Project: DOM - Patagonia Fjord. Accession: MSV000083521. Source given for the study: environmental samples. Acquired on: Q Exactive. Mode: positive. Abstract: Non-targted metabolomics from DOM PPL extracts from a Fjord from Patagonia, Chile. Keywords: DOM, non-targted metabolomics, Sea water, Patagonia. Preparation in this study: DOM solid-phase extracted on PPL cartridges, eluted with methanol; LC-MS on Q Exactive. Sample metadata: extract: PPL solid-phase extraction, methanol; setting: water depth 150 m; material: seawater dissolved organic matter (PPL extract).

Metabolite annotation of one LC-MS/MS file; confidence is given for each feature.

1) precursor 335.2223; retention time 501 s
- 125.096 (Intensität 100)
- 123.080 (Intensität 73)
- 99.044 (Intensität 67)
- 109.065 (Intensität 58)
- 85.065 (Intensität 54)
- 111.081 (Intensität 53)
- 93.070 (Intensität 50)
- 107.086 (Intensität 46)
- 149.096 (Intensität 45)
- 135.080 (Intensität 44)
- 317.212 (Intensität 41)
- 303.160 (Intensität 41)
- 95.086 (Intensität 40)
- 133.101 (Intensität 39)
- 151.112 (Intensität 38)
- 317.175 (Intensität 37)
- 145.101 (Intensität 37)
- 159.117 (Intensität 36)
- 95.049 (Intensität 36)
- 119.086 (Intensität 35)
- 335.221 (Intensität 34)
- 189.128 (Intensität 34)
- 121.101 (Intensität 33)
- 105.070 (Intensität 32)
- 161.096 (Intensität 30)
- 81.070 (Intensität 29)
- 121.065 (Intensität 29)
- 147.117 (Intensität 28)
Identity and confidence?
Composition C20H31O4+; not identified further.
Assigned peaks: 335.221 precursor; 317.212 C20H29O3+ (loss of H2O); 189.128 C13H17O+ (loss of C7H14O3); 161.096 C11H13O+ (loss of C9H18O3); 159.117 C12H15+ (loss of C8H16O4); 151.112 C10H15O+ (loss of C10H16O3); 147.117 C11H15+ (loss of C9H16O4); 125.096 C8H13O+; 119.086 C9H11+; 111.081 C7H11O+; 109.065 C7H9O+; 107.086 C8H11+; 105.070 C8H9+; 99.044 C5H7O2+; 95.086 C7H11+; 95.049 C6H7O+; 93.070 C7H9+; 85.065 C5H9O+; 81.070 C6H9+

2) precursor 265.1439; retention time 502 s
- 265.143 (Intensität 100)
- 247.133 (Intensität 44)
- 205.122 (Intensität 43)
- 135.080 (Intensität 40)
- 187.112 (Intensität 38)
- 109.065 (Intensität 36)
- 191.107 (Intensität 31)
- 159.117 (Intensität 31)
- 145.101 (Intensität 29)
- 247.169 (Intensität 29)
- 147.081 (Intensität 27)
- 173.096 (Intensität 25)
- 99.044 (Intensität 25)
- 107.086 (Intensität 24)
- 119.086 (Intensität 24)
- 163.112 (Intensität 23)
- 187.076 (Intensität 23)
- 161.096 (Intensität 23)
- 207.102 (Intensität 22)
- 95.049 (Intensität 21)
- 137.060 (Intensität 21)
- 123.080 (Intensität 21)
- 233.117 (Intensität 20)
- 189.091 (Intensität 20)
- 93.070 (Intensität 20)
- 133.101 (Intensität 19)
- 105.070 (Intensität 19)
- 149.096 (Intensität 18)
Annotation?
Composition C15H21O4+; not identified further.
Assigned peaks: 265.143 precursor; 247.133 C15H19O3+ (loss of H2O); 233.117 C14H17O3+ (loss of CH4O); 207.102 C12H15O3+ (loss of C3H6O); 205.122 C13H17O2+ (loss of C2H4O2); 191.107 C12H15O2+ (loss of C3H6O2); 189.091 C12H13O2+ (loss of C3H8O2); 187.112 C13H15O+ (loss of C2H6O3); 187.076 C12H11O2+ (loss of C3H10O2); 173.096 C12H13O+ (loss of C3H8O3); 163.112 C11H15O+ (loss of C4H6O3); 161.096 C11H13O+ (loss of C4H8O3); 159.117 C12H15+ (loss of C3H6O4); 147.081 C10H11O+ (loss of C5H10O3); 137.060 C8H9O2+ (loss of C7H12O2); 119.086 C9H11+ (loss of C6H10O4); 109.065 C7H9O+ (loss of C8H12O3); 107.086 C8H11+ (loss of C7H10O4); 105.070 C8H9+ (loss of C7H12O4); 99.044 C5H7O2+ (loss of C10H14O2); 95.049 C6H7O+ (loss of C9H14O3); 93.070 C7H9+ (loss of C8H12O4)

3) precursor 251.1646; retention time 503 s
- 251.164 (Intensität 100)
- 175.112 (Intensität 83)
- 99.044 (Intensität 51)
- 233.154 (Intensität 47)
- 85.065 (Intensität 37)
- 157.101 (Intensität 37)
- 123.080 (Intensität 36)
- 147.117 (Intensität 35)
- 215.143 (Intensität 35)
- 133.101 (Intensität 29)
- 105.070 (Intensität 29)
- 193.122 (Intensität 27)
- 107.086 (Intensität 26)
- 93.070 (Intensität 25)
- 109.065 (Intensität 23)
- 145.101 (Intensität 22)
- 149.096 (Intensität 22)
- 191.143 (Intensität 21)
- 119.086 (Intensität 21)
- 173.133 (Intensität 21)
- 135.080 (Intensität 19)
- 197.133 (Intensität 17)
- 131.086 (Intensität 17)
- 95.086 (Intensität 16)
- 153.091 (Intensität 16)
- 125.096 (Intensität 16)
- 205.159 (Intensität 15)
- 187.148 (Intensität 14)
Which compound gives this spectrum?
Composition C15H23O3+; not identified further.
Assigned peaks: 251.164 precursor; 233.154 C15H21O2+ (loss of H2O); 215.143 C15H19O+ (loss of 2 H2O); 205.159 C14H21O+ (loss of CH2O2); 197.133 C15H17+ (loss of 3 H2O); 193.122 C12H17O2+ (loss of C3H6O); 191.143 C13H19O+ (loss of C2H4O2); 187.148 C14H19+ (loss of CH2O2 + H2O); 175.112 C12H15O+ (loss of C3H8O2); 173.133 C13H17+ (loss of C2H6O3); 157.101 C12H13+ (loss of C3H10O3); 153.091 C9H13O2+ (loss of C6H10O); 147.117 C11H15+ (loss of C4H8O3); 131.086 C10H11+ (loss of C5H12O3); 125.096 C8H13O+ (loss of C7H10O2); 119.086 C9H11+ (loss of C6H12O3); 109.065 C7H9O+ (loss of C8H14O2); 107.086 C8H11+ (loss of C7H12O3); 105.070 C8H9+ (loss of C7H14O3); 99.044 C5H7O2+ (loss of C10H16O); 95.086 C7H11+ (loss of C8H12O3); 93.070 C7H9+ (loss of C8H14O3); 85.065 C5H9O+ (loss of C10H14O2)

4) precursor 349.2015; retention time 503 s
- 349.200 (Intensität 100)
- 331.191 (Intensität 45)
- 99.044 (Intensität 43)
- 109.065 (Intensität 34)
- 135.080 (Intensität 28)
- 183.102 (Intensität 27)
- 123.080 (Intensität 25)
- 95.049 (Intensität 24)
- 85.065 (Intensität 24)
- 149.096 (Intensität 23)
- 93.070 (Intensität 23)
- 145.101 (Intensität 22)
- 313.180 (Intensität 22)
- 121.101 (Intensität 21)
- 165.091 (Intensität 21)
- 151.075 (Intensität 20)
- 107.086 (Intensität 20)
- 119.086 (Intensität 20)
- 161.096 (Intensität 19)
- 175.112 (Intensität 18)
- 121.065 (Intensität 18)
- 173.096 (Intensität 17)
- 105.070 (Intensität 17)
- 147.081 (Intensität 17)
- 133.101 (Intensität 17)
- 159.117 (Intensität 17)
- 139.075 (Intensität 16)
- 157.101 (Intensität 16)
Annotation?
Composition C20H29O5+; not identified further.
Assigned peaks: 349.200 precursor; 331.191 C20H27O4+ (loss of H2O); 313.180 C20H25O3+ (loss of 2 H2O); 183.102 C10H15O3+ (loss of C10H14O2); 175.112 C12H15O+ (loss of C8H14O4); 173.096 C12H13O+ (loss of C8H16O4); 161.096 C11H13O+ (loss of C9H16O4); 159.117 C12H15+ (loss of C8H14O5); 157.101 C12H13+ (loss of C8H16O5); 151.075 C9H11O2+ (loss of C11H18O3); 147.081 C10H11O+; 139.075 C8H11O2+; 119.086 C9H11+; 109.065 C7H9O+; 107.086 C8H11+; 105.070 C8H9+; 99.044 C5H7O2+; 95.049 C6H7O+; 93.070 C7H9+; 85.065 C5H9O+

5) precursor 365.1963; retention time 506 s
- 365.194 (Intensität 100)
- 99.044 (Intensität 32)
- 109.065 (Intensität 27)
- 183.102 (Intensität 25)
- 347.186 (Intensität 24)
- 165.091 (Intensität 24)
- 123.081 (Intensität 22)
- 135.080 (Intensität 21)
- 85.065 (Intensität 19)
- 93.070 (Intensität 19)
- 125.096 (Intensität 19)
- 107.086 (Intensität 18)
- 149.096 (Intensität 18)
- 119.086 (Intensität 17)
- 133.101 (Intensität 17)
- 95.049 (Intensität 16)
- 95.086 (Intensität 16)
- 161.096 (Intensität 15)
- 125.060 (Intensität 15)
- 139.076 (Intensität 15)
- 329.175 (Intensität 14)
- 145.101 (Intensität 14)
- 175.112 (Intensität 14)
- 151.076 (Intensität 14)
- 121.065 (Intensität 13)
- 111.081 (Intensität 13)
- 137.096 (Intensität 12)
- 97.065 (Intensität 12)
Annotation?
Composition C20H29O6+; not identified further.
Assigned peaks: 365.194 precursor; 347.186 C20H27O5+ (loss of H2O); 329.175 C20H25O4+ (loss of 2 H2O); 183.102 C10H15O3+ (loss of C10H14O3); 175.112 C12H15O+ (loss of C8H14O5); 161.096 C11H13O+; 151.076 C9H11O2+; 139.076 C8H11O2+; 137.096 C9H13O+; 125.096 C8H13O+; 119.086 C9H11+; 111.081 C7H11O+; 109.065 C7H9O+; 107.086 C8H11+; 99.044 C5H7O2+; 97.065 C6H9O+; 95.086 C7H11+; 95.049 C6H7O+; 93.070 C7H9+; 85.065 C5H9O+

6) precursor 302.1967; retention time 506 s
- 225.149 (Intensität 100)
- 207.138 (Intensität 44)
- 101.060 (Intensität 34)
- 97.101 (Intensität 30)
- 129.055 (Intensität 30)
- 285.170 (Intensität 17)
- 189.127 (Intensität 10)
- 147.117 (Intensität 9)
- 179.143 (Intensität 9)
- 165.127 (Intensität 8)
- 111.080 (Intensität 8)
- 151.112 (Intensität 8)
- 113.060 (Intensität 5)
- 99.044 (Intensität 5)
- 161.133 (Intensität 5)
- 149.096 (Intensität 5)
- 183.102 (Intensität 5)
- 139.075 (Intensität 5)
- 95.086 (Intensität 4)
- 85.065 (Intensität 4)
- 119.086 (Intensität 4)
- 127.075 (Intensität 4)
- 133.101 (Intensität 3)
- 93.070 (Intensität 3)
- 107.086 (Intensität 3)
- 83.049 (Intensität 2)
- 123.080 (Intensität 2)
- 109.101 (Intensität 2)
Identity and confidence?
Likely formula C15H24O5 ([M+NH4]+, ion C15H28NO5+).
Assigned peaks: 285.170 C15H25O5+ (loss of NH3); 225.149 C13H21O3+ (loss of C2H7NO2); 207.138 C13H19O2+ (loss of C2H9NO3); 189.127 C13H17O+ (loss of C2H11NO4); 183.102 C10H15O3+ (loss of C5H13NO2); 179.143 C12H19O+ (loss of C3H9NO4); 165.127 C11H17O+ (loss of C4H11NO4); 161.133 C12H17+ (loss of C3H11NO5); 151.112 C10H15O+ (loss of C5H13NO4); 147.117 C11H15+ (loss of C4H13NO5); 139.075 C8H11O2+ (loss of C7H17NO3); 129.055 C6H9O3+ (loss of C9H19NO2); 113.060 C6H9O2+ (loss of C9H19NO3); 111.080 C7H11O+ (loss of C8H17NO4); 101.060 C5H9O2+; 99.044 C5H7O2+; 97.101 C7H13+; 95.086 C7H11+; 85.065 C5H9O+

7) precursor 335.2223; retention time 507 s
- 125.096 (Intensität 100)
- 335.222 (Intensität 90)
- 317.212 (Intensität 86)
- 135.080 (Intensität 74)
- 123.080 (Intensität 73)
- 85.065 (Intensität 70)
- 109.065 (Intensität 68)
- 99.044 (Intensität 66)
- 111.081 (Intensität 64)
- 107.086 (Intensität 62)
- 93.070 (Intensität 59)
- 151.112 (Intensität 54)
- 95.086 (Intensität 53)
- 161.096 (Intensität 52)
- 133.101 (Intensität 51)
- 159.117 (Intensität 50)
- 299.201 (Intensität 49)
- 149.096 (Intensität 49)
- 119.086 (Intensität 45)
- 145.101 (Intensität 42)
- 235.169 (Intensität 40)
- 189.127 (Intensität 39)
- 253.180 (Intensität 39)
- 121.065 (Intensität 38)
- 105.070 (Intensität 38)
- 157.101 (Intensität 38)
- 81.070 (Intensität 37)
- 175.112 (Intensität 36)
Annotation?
Composition C20H31O4+; not identified further.
Assigned peaks: 335.222 precursor; 317.212 C20H29O3+ (loss of H2O); 299.201 C20H27O2+ (loss of 2 H2O); 253.180 C15H25O3+ (loss of C5H6O); 235.169 C15H23O2+ (loss of C5H8O2); 189.127 C13H17O+ (loss of C7H14O3); 175.112 C12H15O+ (loss of C8H16O3); 161.096 C11H13O+ (loss of C9H18O3); 159.117 C12H15+ (loss of C8H16O4); 157.101 C12H13+ (loss of C8H18O4); 151.112 C10H15O+ (loss of C10H16O3); 125.096 C8H13O+; 119.086 C9H11+; 111.081 C7H11O+; 109.065 C7H9O+; 107.086 C8H11+; 105.070 C8H9+; 99.044 C5H7O2+; 95.086 C7H11+; 93.070 C7H9+; 85.065 C5H9O+; 81.070 C6H9+

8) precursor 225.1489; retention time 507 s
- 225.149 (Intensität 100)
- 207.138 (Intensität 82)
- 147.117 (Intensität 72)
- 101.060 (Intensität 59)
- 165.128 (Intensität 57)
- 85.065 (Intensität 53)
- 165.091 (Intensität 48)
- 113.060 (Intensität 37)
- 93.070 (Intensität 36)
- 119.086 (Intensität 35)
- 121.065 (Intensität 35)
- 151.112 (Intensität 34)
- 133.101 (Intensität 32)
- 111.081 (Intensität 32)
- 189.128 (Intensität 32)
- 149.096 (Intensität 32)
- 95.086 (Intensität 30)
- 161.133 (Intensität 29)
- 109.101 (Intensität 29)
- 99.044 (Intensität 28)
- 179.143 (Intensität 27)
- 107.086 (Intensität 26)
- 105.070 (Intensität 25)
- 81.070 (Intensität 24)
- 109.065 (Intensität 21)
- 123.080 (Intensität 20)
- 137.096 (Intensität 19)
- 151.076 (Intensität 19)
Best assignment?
Composition C13H21O3+; not identified further.
Assigned peaks: 225.149 precursor; 207.138 C13H19O2+ (loss of H2O); 189.128 C13H17O+ (loss of 2 H2O); 179.143 C12H19O+ (loss of CH2O2); 165.128 C11H17O+ (loss of C2H4O2); 161.133 C12H17+ (loss of CH2O2 + H2O); 151.112 C10H15O+ (loss of C3H6O2); 151.076 C9H11O2+ (loss of C4H10O); 147.117 C11H15+ (loss of C2H6O3); 137.096 C9H13O+ (loss of C4H8O2); 119.086 C9H11+ (loss of C4H10O3); 113.060 C6H9O2+ (loss of C7H12O); 111.081 C7H11O+ (loss of C6H10O2); 109.101 C8H13+ (loss of C5H8O3); 109.065 C7H9O+ (loss of C6H12O2); 107.086 C8H11+ (loss of C5H10O3); 105.070 C8H9+ (loss of C5H12O3); 101.060 C5H9O2+ (loss of C8H12O); 99.044 C5H7O2+ (loss of C8H14O); 95.086 C7H11+ (loss of C6H10O3); 93.070 C7H9+ (loss of C6H12O3); 85.065 C5H9O+ (loss of C8H12O2); 81.070 C6H9+ (loss of C7H12O3)

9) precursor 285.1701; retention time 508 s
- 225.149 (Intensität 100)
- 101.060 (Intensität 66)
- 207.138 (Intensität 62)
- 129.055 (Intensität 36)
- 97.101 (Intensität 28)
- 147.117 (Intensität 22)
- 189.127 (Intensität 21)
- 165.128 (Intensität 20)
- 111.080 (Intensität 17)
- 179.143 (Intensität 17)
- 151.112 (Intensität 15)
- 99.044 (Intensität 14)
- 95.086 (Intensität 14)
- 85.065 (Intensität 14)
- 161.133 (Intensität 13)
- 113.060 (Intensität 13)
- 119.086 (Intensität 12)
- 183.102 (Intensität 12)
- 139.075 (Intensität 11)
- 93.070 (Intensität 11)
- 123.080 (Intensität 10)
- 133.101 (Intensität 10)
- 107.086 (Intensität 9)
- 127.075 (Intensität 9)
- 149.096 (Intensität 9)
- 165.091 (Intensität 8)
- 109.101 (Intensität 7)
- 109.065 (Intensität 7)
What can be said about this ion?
Composition C15H25O5+; not identified further.
Assigned peaks: 225.149 C13H21O3+ (loss of C2H4O2); 207.138 C13H19O2+ (loss of C2H6O3); 189.127 C13H17O+ (loss of C2H8O4); 183.102 C10H15O3+ (loss of C5H10O2); 179.143 C12H19O+ (loss of C3H6O4); 165.128 C11H17O+ (loss of C4H8O4); 161.133 C12H17+ (loss of C3H8O5); 151.112 C10H15O+ (loss of C5H10O4); 147.117 C11H15+ (loss of C4H10O5); 139.075 C8H11O2+ (loss of C7H14O3); 129.055 C6H9O3+ (loss of C9H16O2); 127.075 C7H11O2+ (loss of C8H14O3); 119.086 C9H11+ (loss of C6H14O5); 113.060 C6H9O2+ (loss of C9H16O3); 111.080 C7H11O+ (loss of C8H14O4); 109.101 C8H13+ (loss of C7H12O5); 109.065 C7H9O+ (loss of C8H16O4); 107.086 C8H11+ (loss of C7H14O5); 101.060 C5H9O2+ (loss of C10H16O3); 99.044 C5H7O2+ (loss of C10H18O3); 97.101 C7H13+ (loss of C8H12O5); 95.086 C7H11+ (loss of C8H14O5); 93.070 C7H9+ (loss of C8H16O5); 85.065 C5H9O+

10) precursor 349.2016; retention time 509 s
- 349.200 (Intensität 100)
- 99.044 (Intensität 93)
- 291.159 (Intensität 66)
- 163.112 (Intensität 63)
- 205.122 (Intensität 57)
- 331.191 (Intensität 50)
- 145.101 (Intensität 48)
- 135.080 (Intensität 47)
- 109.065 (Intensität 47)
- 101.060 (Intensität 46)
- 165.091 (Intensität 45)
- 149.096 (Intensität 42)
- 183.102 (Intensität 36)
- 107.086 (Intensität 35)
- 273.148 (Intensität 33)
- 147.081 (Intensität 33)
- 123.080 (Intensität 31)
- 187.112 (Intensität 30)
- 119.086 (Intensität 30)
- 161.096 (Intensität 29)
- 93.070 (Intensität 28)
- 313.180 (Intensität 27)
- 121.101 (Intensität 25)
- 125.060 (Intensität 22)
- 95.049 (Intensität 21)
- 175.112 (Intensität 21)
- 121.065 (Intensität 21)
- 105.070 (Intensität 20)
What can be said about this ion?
Composition C20H29O5+; not identified further.
Assigned peaks: 349.200 precursor; 331.191 C20H27O4+ (loss of H2O); 313.180 C20H25O3+ (loss of 2 H2O); 291.159 C17H23O4+ (loss of C3H6O); 273.148 C17H21O3+ (loss of C3H8O2); 205.122 C13H17O2+ (loss of C7H12O3); 187.112 C13H15O+ (loss of C7H14O4); 183.102 C10H15O3+ (loss of C10H14O2); 175.112 C12H15O+ (loss of C8H14O4); 163.112 C11H15O+ (loss of C9H14O4); 161.096 C11H13O+ (loss of C9H16O4); 147.081 C10H11O+; 119.086 C9H11+; 109.065 C7H9O+; 107.086 C8H11+; 105.070 C8H9+; 101.060 C5H9O2+; 99.044 C5H7O2+; 95.049 C6H7O+; 93.070 C7H9+

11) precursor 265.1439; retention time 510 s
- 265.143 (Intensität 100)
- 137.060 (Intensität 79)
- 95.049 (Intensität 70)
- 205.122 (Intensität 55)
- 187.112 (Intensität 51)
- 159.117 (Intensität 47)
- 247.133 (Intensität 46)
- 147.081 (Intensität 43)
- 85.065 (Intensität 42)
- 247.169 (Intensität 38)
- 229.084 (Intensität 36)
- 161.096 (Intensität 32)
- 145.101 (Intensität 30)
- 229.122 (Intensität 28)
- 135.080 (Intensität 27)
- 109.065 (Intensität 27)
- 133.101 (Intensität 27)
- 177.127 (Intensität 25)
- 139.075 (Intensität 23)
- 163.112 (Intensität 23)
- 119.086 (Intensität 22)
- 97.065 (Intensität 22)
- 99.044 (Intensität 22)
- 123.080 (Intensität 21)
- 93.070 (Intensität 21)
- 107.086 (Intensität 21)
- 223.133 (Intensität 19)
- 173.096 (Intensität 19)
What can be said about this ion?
Composition C15H21O4+; not identified further.
Assigned peaks: 265.143 precursor; 247.133 C15H19O3+ (loss of H2O); 229.122 C15H17O2+ (loss of 2 H2O); 223.133 C13H19O3+ (loss of C2H2O); 205.122 C13H17O2+ (loss of C2H4O2); 187.112 C13H15O+ (loss of C2H6O3); 177.127 C12H17O+ (loss of C3H4O3); 173.096 C12H13O+ (loss of C3H8O3); 163.112 C11H15O+ (loss of C4H6O3); 161.096 C11H13O+ (loss of C4H8O3); 159.117 C12H15+ (loss of C3H6O4); 147.081 C10H11O+ (loss of C5H10O3); 139.075 C8H11O2+ (loss of C7H10O2); 137.060 C8H9O2+ (loss of C7H12O2); 119.086 C9H11+ (loss of C6H10O4); 109.065 C7H9O+ (loss of C8H12O3); 107.086 C8H11+ (loss of C7H10O4); 99.044 C5H7O2+ (loss of C10H14O2); 97.065 C6H9O+ (loss of C9H12O3); 95.049 C6H7O+ (loss of C9H14O3); 93.070 C7H9+ (loss of C8H12O4); 85.065 C5H9O+ (loss of C10H12O3)

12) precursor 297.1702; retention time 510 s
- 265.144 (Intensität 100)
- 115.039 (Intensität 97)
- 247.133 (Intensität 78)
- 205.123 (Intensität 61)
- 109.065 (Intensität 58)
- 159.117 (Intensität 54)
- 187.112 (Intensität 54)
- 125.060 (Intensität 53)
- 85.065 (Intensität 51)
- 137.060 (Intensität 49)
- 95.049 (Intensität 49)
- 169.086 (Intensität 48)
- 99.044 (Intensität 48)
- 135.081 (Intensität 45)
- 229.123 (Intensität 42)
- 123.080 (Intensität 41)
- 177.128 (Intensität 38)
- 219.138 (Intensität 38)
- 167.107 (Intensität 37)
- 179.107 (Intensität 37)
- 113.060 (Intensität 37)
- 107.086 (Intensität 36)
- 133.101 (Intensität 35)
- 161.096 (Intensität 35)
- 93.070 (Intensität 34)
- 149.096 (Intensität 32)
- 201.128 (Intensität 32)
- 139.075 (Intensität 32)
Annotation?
Composition C16H25O5+; not identified further.
Assigned peaks: 265.144 C15H21O4+ (loss of CH4O); 247.133 C15H19O3+ (loss of CH6O2); 229.123 C15H17O2+ (loss of CH8O3); 219.138 C14H19O2+ (loss of C2H6O3); 205.123 C13H17O2+ (loss of C3H8O3); 201.128 C14H17O+ (loss of C2H8O4); 187.112 C13H15O+ (loss of C3H10O4); 179.107 C11H15O2+ (loss of C5H10O3); 177.128 C12H17O+ (loss of C4H8O4); 169.086 C9H13O3+ (loss of C7H12O2); 167.107 C10H15O2+ (loss of C6H10O3); 161.096 C11H13O+ (loss of C5H12O4); 159.117 C12H15+ (loss of C4H10O5); 139.075 C8H11O2+ (loss of C8H14O3); 137.060 C8H9O2+ (loss of C8H16O3); 115.039 C5H7O3+ (loss of C11H18O2); 113.060 C6H9O2+ (loss of C10H16O3); 109.065 C7H9O+ (loss of C9H16O4); 107.086 C8H11+ (loss of C8H14O5); 99.044 C5H7O2+ (loss of C11H18O3); 95.049 C6H7O+; 93.070 C7H9+; 85.065 C5H9O+

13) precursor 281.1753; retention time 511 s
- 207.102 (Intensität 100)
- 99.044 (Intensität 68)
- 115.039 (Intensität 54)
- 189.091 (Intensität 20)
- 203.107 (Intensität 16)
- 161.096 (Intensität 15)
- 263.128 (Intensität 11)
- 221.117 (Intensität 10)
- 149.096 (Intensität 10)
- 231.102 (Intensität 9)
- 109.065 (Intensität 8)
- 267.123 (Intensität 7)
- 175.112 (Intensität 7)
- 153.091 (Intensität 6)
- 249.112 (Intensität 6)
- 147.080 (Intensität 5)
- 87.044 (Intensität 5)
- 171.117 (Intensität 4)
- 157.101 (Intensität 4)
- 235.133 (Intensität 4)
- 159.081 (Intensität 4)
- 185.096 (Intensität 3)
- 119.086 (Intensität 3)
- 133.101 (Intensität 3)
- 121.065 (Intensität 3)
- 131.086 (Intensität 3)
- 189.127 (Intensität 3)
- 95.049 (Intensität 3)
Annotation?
Composition C16H25O4+; not identified further.
Assigned peaks: 221.117 C13H17O3+ (loss of C3H8O); 207.102 C12H15O3+ (loss of C4H10O); 203.107 C13H15O2+ (loss of C3H10O2); 175.112 C12H15O+ (loss of C4H10O3); 161.096 C11H13O+ (loss of C5H12O3); 153.091 C9H13O2+ (loss of C7H12O2); 147.080 C10H11O+ (loss of C6H14O3); 115.039 C5H7O3+ (loss of C11H18O); 109.065 C7H9O+ (loss of C9H16O3); 99.044 C5H7O2+ (loss of C11H18O2); 87.044 C4H7O2+ (loss of C12H18O2)

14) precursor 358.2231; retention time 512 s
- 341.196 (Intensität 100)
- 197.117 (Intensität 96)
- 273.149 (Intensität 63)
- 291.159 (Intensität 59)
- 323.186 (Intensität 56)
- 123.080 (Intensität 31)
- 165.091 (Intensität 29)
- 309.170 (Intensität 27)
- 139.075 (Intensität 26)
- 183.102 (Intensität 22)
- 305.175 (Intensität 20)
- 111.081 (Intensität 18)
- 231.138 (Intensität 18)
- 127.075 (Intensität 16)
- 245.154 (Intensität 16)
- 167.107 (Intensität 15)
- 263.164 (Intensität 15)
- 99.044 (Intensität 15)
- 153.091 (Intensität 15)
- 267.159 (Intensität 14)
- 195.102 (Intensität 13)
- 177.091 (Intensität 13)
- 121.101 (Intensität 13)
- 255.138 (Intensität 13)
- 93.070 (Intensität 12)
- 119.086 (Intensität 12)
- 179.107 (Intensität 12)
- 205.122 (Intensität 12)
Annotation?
Likely formula C18H28O6 ([M+NH4]+, ion C18H32NO6+).
Assigned peaks: 341.196 C18H29O6+ (loss of NH3); 323.186 C18H27O5+ (loss of H2O + NH3); 309.170 C17H25O5+ (loss of CH7NO); 305.175 C18H25O4+ (loss of 2 H2O + NH3); 291.159 C17H23O4+ (loss of CH9NO2); 273.149 C17H21O3+ (loss of CH11NO3); 267.159 C15H23O4+ (loss of C3H9NO2); 263.164 C16H23O3+ (loss of C2H9NO3); 255.138 C17H19O2+ (loss of CH13NO4); 245.154 C16H21O2+ (loss of C2H11NO4); 231.138 C15H19O2+ (loss of C3H13NO4); 197.117 C11H17O3+ (loss of C7H15NO3); 195.102 C11H15O3+ (loss of C7H17NO3); 183.102 C10H15O3+ (loss of C8H17NO3); 179.107 C11H15O2+ (loss of C7H17NO4); 177.091 C11H13O2+ (loss of C7H19NO4); 167.107 C10H15O2+ (loss of C8H17NO4); 153.091 C9H13O2+; 139.075 C8H11O2+; 127.075 C7H11O2+; 119.086 C9H11+; 111.081 C7H11O+; 99.044 C5H7O2+; 93.070 C7H9+

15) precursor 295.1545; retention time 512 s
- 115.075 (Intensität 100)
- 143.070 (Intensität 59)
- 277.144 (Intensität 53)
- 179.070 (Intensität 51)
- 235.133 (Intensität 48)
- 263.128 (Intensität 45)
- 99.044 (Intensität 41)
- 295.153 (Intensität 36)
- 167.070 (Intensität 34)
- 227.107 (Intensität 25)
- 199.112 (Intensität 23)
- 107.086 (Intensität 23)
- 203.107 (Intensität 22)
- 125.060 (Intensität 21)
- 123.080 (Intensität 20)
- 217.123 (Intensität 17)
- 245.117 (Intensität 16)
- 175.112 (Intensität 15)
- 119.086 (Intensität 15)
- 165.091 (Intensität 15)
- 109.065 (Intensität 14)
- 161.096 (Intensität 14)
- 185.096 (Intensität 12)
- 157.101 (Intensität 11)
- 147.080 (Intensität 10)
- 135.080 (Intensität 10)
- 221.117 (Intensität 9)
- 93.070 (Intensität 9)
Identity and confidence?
Composition C16H23O5+; not identified further.
Assigned peaks: 295.153 precursor; 277.144 C16H21O4+ (loss of H2O); 263.128 C15H19O4+ (loss of CH4O); 245.117 C15H17O3+ (loss of CH6O2); 235.133 C14H19O3+ (loss of C2H4O2); 227.107 C15H15O2+ (loss of CH8O3); 221.117 C13H17O3+ (loss of C3H6O2); 217.123 C14H17O2+ (loss of C2H6O3); 203.107 C13H15O2+ (loss of C3H8O3); 199.112 C14H15O+ (loss of C2H8O4); 185.096 C13H13O+ (loss of C3H10O4); 179.070 C10H11O3+ (loss of C6H12O2); 175.112 C12H15O+ (loss of C4H8O4); 167.070 C9H11O3+ (loss of C7H12O2); 161.096 C11H13O+ (loss of C5H10O4); 157.101 C12H13+ (loss of C4H10O5); 147.080 C10H11O+ (loss of C6H12O4); 143.070 C7H11O3+ (loss of C9H12O2); 119.086 C9H11+ (loss of C7H12O5); 115.075 C6H11O2+ (loss of C10H12O3); 109.065 C7H9O+ (loss of C9H14O4); 107.086 C8H11+ (loss of C8H12O5); 99.044 C5H7O2+ (loss of C11H16O3); 93.070 C7H9+

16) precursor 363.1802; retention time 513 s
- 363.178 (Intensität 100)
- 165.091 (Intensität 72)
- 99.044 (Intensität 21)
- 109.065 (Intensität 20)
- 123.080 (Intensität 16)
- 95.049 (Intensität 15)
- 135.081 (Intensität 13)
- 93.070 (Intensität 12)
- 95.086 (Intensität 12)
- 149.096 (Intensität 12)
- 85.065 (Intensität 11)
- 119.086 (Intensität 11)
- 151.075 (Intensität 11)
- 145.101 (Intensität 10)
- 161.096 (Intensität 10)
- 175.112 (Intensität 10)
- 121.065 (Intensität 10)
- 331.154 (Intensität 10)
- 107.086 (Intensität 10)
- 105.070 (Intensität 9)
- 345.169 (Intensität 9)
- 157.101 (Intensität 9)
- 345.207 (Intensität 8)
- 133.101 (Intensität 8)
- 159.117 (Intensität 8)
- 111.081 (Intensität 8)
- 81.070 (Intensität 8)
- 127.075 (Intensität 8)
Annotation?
No annotation.

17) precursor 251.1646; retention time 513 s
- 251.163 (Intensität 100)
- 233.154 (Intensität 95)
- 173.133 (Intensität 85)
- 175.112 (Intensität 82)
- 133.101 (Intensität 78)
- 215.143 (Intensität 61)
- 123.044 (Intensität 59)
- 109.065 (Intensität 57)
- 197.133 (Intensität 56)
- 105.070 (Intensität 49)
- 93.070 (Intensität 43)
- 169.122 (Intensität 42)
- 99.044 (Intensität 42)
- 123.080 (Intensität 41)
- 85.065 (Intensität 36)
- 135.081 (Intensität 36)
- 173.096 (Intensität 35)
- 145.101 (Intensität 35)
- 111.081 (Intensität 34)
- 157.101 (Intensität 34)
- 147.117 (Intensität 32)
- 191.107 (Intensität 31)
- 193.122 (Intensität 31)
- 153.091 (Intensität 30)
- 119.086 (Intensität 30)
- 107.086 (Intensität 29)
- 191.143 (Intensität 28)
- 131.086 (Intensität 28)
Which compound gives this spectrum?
Composition C15H23O3+; not identified further.
Assigned peaks: 251.163 precursor; 233.154 C15H21O2+ (loss of H2O); 215.143 C15H19O+ (loss of 2 H2O); 197.133 C15H17+ (loss of 3 H2O); 193.122 C12H17O2+ (loss of C3H6O); 191.143 C13H19O+ (loss of C2H4O2); 191.107 C12H15O2+ (loss of C3H8O); 175.112 C12H15O+ (loss of C3H8O2); 173.133 C13H17+ (loss of C2H6O3); 173.096 C12H13O+ (loss of C3H10O2); 169.122 C10H17O2+ (loss of C5H6O); 157.101 C12H13+ (loss of C3H10O3); 153.091 C9H13O2+ (loss of C6H10O); 147.117 C11H15+ (loss of C4H8O3); 131.086 C10H11+ (loss of C5H12O3); 123.044 C7H7O2+ (loss of C8H16O); 119.086 C9H11+ (loss of C6H12O3); 111.081 C7H11O+ (loss of C8H12O2); 109.065 C7H9O+ (loss of C8H14O2); 107.086 C8H11+ (loss of C7H12O3); 105.070 C8H9+ (loss of C7H14O3); 99.044 C5H7O2+ (loss of C10H16O); 93.070 C7H9+ (loss of C8H14O3); 85.065 C5H9O+ (loss of C10H14O2)

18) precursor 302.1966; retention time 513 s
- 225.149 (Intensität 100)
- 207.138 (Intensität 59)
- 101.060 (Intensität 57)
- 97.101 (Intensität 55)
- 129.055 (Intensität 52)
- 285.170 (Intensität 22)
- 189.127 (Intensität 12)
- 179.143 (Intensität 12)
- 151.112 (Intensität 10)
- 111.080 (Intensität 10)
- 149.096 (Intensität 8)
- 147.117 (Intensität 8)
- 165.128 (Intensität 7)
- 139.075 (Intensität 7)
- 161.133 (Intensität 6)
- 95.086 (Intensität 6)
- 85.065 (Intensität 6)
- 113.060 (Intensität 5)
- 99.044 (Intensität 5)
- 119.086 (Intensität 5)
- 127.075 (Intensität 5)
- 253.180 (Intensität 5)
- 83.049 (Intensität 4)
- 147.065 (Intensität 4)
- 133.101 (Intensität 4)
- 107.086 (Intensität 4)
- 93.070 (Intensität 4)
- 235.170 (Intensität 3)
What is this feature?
Likely formula C15H24O5 ([M+NH4]+, ion C15H28NO5+).
Assigned peaks: 285.170 C15H25O5+ (loss of NH3); 225.149 C13H21O3+ (loss of C2H7NO2); 207.138 C13H19O2+ (loss of C2H9NO3); 189.127 C13H17O+ (loss of C2H11NO4); 179.143 C12H19O+ (loss of C3H9NO4); 165.128 C11H17O+ (loss of C4H11NO4); 161.133 C12H17+ (loss of C3H11NO5); 151.112 C10H15O+ (loss of C5H13NO4); 147.117 C11H15+ (loss of C4H13NO5); 147.065 C6H11O4+ (loss of C9H17NO); 139.075 C8H11O2+ (loss of C7H17NO3); 129.055 C6H9O3+ (loss of C9H19NO2); 127.075 C7H11O2+ (loss of C8H17NO3); 119.086 C9H11+ (loss of C6H17NO5); 113.060 C6H9O2+ (loss of C9H19NO3); 111.080 C7H11O+ (loss of C8H17NO4); 101.060 C5H9O2+; 99.044 C5H7O2+; 97.101 C7H13+; 95.086 C7H11+; 85.065 C5H9O+; 83.049 C5H7O+

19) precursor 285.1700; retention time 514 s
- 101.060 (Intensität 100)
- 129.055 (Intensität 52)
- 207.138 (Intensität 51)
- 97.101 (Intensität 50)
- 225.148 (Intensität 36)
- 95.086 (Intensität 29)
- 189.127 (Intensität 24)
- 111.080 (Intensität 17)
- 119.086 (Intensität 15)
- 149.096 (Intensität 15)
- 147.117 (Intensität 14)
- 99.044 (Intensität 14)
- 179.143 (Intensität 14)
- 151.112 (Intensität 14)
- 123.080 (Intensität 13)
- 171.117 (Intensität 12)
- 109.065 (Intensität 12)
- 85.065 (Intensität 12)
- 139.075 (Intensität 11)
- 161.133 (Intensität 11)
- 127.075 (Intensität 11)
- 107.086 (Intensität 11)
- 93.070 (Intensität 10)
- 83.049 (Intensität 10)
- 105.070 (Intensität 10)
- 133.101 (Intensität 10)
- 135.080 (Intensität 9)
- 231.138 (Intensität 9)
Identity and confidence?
Composition C15H25O5+; not identified further.
Assigned peaks: 231.138 C15H19O2+ (loss of 3 H2O); 225.148 C13H21O3+ (loss of C2H4O2); 207.138 C13H19O2+ (loss of C2H6O3); 189.127 C13H17O+ (loss of C2H8O4); 179.143 C12H19O+ (loss of C3H6O4); 171.117 C13H15+ (loss of C2H10O5); 161.133 C12H17+ (loss of C3H8O5); 151.112 C10H15O+ (loss of C5H10O4); 147.117 C11H15+ (loss of C4H10O5); 139.075 C8H11O2+ (loss of C7H14O3); 129.055 C6H9O3+ (loss of C9H16O2); 127.075 C7H11O2+ (loss of C8H14O3); 119.086 C9H11+ (loss of C6H14O5); 111.080 C7H11O+ (loss of C8H14O4); 109.065 C7H9O+ (loss of C8H16O4); 107.086 C8H11+ (loss of C7H14O5); 105.070 C8H9+ (loss of C7H16O5); 101.060 C5H9O2+ (loss of C10H16O3); 99.044 C5H7O2+ (loss of C10H18O3); 97.101 C7H13+ (loss of C8H12O5); 95.086 C7H11+ (loss of C8H14O5); 93.070 C7H9+ (loss of C8H16O5); 85.065 C5H9O+; 83.049 C5H7O+

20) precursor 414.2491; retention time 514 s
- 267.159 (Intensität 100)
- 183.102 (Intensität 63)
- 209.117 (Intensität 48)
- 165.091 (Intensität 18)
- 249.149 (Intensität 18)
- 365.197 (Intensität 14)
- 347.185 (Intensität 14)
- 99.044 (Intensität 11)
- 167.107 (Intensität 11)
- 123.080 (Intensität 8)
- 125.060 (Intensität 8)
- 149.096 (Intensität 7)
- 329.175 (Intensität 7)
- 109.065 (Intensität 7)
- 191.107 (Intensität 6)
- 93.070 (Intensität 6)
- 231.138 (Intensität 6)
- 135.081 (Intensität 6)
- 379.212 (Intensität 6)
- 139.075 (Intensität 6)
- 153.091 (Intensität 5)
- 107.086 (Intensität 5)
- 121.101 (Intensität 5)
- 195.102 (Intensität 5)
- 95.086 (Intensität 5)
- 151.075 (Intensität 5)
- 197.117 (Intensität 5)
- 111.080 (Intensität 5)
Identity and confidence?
Likely formula C21H32O7 ([M+NH4]+, ion C21H36NO7+).
Assigned peaks: 379.212 C21H31O6+ (loss of H2O + NH3); 365.197 C20H29O6+ (loss of CH7NO); 347.185 C20H27O5+ (loss of CH9NO2); 329.175 C20H25O4+ (loss of CH11NO3); 267.159 C15H23O4+ (loss of C6H13NO3); 249.149 C15H21O3+ (loss of C6H15NO4); 209.117 C12H17O3+; 197.117 C11H17O3+; 195.102 C11H15O3+; 191.107 C12H15O2+; 183.102 C10H15O3+; 167.107 C10H15O2+; 153.091 C9H13O2+; 151.075 C9H11O2+; 139.075 C8H11O2+; 111.080 C7H11O+; 109.065 C7H9O+; 107.086 C8H11+; 99.044 C5H7O2+; 95.086 C7H11+; 93.070 C7H9+
